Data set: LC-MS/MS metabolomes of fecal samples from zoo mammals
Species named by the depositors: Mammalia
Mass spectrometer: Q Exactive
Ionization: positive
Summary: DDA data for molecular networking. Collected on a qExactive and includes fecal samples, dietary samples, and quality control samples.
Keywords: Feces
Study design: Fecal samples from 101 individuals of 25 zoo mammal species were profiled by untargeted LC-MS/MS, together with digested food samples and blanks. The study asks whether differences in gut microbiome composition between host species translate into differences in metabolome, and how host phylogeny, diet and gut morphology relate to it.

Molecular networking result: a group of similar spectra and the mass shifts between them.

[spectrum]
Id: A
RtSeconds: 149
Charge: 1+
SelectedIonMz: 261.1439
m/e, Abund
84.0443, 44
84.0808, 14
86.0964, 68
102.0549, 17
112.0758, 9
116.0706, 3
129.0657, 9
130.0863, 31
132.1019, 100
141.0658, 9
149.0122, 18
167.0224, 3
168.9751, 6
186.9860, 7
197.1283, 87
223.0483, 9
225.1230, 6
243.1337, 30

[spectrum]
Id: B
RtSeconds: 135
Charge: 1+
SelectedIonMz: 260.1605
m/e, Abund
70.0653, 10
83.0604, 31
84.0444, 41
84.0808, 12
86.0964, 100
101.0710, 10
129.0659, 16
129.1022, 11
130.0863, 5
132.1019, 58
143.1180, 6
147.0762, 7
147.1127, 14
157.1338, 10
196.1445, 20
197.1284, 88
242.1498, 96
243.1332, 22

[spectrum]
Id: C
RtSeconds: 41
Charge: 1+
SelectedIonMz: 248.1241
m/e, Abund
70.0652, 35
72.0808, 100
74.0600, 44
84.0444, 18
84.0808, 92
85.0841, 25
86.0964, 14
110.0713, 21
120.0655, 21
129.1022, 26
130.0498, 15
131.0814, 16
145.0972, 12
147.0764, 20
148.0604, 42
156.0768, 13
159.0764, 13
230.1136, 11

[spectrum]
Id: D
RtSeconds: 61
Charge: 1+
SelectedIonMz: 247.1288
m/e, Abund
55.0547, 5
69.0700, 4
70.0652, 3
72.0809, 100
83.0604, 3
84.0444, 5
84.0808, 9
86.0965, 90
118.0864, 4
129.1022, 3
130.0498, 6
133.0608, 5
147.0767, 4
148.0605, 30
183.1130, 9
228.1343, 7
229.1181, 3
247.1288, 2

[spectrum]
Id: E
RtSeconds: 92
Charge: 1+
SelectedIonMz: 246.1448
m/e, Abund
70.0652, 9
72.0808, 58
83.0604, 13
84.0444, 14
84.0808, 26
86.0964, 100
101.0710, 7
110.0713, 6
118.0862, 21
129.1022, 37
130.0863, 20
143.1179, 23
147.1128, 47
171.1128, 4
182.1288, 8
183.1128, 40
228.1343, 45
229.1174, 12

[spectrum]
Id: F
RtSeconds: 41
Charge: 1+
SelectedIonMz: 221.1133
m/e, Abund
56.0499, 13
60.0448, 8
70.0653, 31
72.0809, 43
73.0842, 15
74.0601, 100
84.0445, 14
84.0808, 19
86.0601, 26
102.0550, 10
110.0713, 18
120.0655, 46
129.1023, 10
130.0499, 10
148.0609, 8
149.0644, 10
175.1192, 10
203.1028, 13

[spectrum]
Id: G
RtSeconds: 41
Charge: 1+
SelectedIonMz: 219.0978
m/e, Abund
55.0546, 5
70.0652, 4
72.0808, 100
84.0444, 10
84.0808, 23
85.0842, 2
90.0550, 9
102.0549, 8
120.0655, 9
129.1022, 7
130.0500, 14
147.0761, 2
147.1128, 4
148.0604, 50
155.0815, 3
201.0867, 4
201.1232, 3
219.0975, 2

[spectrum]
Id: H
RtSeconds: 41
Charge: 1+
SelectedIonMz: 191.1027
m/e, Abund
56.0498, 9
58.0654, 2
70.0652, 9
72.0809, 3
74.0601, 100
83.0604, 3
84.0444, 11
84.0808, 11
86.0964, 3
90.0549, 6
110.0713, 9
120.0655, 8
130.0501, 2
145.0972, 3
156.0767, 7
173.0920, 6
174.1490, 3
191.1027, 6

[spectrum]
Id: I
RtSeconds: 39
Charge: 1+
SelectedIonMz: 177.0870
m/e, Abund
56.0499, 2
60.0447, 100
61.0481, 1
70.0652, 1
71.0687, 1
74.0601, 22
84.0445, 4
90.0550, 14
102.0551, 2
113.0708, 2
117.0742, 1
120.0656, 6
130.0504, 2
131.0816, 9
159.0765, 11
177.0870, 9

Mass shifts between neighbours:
D vs E: delta m/z 0.9839, +O -HN
D vs G: delta m/z 28.0310, +C2H4
B vs E: delta m/z 14.0156, +CH2
C vs G: delta m/z 29.0263, +CH3N
A vs B: delta m/z 0.9834, +O -HN
C vs F: delta m/z 27.0108, +CHN
F vs H: delta m/z 30.0106, +CH2O
H vs I: delta m/z 14.0157, +CH2

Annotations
D: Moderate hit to Val-Glu, CC(C)C(N)C(=O)NC(CCC(=O)O)C(=O)O; C10H18N2O5 as [M+H]+. The formula is firmer than the structure.
E: Likely formula C10H19N3O4 ([M+H]+, ion C10H20N3O4+). Likely class: Carboxylic acids and derivatives.
G: Likely formula C8H14N2O5 ([M+H]+, ion C8H15N2O5+). Likely class: Carboxylic acids and derivatives.
B: Assigned ions: 242.1498 C11H20N3O3+, 197.1284 C10H17N2O2+, 86.0964 C5H12N+. Composition C11H22N3O4+; not identified further. Possibly formed in the source.
C: Likely formula C9H17N3O5 ([M+H]+, ion C9H18N3O5+).
A: Likely formula C11H20N2O5 ([M+H]+, ion C11H21N2O5+). Likely class: Carboxylic acids and derivatives.
F: Peaks explained: 120.0655 C4H10NO3+, 74.0601 C3H8NO+. Likely formula C8H16N2O5 ([M+H]+, ion C8H17N2O5+). Likely class: Carboxylic acids and derivatives.
H: Fragment formulas: 120.0655 C4H10NO3+, 84.0808 C5H10N+, 84.0444 C4H6NO+, 74.0601 C3H8NO+, 70.0652 C4H8N+, 56.0498 C3H6N+. Likely formula C7H14N2O4 ([M+H]+, ion C7H15N2O4+).
I: Fragments: 74.0601 C3H8NO+, 60.0447 C2H6NO+. Composition C6H13N2O4+; not identified further.
